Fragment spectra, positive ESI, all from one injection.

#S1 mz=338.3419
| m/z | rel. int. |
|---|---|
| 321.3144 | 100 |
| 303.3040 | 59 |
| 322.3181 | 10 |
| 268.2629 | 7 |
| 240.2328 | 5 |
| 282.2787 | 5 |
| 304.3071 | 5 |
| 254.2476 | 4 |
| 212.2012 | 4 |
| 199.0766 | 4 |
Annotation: Composition C22H44NO+; not identified further. RT = 26.8 min.
Peaks:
212.2012 C13H26NO+ loss of C9H18
240.2328 C15H30NO+ loss of C7H14
254.2476 C16H32NO+ loss of C6H12
268.2629 C17H34NO+ loss of C5H10
282.2787 C18H36NO+ loss of C4H8
303.3040 C22H39+ loss of H2O + NH3
321.3144 C22H41O+ loss of NH3

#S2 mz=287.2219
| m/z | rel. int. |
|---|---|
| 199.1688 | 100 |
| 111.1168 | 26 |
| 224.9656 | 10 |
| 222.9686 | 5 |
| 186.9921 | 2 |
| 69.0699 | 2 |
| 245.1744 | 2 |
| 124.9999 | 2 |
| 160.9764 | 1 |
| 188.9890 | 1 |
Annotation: Ion C16H31O4+, likely [M+H]+ of C16H30O4; structure open. RT = 27.0 min.
Peaks:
111.1168 C8H15+ loss of C8H16O4
199.1688 C12H23O2+ loss of C4H8O2
Possible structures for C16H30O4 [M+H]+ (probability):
2,2,4-Trimethyl-1,3-pentadienol diisobutyrate, CC(C)C(=O)OCC(C)(C)C(OC(=O)C(C)C)C(C)C (0.19)
CCCOC(=O)C(C)(C)CCC(C)(C)C(=O)OCCC (in silico) (0.04)
dipropyl 2-(2-methylpropyl)-2-propan-2-ylpropanedioate, CCCOC(=O)C(CC(C)C)(C(=O)OCCC)C(C)C (0.03)
something else (0.74)

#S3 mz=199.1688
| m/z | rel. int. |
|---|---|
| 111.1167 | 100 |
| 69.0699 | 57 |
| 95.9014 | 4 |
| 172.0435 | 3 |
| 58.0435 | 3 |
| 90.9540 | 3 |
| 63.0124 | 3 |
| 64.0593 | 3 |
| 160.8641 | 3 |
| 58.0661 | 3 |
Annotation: Composition C12H23O2+; not identified further. RT = 27.1 min.
Peaks:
69.0699 C5H9+ loss of C7H14O2
111.1167 C8H15+ loss of C4H8O2

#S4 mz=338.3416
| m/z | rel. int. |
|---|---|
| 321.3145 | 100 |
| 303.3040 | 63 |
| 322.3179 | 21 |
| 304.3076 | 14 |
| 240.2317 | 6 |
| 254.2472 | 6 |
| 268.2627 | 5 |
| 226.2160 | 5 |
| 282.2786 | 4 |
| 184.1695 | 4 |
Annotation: Composition C22H44NO+; not identified further. RT = 27.9 min.
Peaks:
226.2160 C14H28NO+ loss of C8H16
240.2317 C15H30NO+ loss of C7H14
254.2472 C16H32NO+ loss of C6H12
268.2627 C17H34NO+ loss of C5H10
282.2786 C18H36NO+ loss of C4H8
303.3040 C22H39+ loss of H2O + NH3
321.3145 C22H41O+ loss of NH3

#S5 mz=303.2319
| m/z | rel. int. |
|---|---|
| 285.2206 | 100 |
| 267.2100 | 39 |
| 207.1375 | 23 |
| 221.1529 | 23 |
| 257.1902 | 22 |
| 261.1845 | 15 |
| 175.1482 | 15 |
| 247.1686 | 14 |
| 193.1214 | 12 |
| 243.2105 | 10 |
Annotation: Composition C20H31O2+; not identified further. RT = 28.4 min.
Peaks:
175.1482 C13H19+ loss of C7H12O2
193.1214 C12H17O2+ loss of C8H14
207.1375 C13H19O2+ loss of C7H12
221.1529 C14H21O2+ loss of C6H10
243.2105 C18H27+ loss of C2H4O2
247.1686 C16H23O2+ loss of C4H8
257.1902 C18H25O+ loss of C2H6O
261.1845 C17H25O2+ loss of C3H6
267.2100 C20H27+ loss of 2 H2O
285.2206 C20H29O+ loss of H2O

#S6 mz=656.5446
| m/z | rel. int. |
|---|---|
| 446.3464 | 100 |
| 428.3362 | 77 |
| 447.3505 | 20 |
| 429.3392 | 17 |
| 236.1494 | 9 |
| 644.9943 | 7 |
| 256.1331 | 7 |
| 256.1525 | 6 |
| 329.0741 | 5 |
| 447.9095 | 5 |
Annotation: Best ion formula, uncertain: C38H74NO7+. RT = 32.5 min.
Peaks:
236.1494 C10H22NO5+
256.1331 C16H18NO2+
428.3362 C24H46NO5+
446.3464 C24H48NO6+

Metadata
Sample origin: Palmaria palmata
Instrument: LTQ Orbitrap
Preparation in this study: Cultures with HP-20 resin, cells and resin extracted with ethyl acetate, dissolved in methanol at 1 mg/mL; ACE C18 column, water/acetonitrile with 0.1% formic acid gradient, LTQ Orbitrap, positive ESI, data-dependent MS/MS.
Material: seaweed tissue extract
Extract: ethyl acetate
Title: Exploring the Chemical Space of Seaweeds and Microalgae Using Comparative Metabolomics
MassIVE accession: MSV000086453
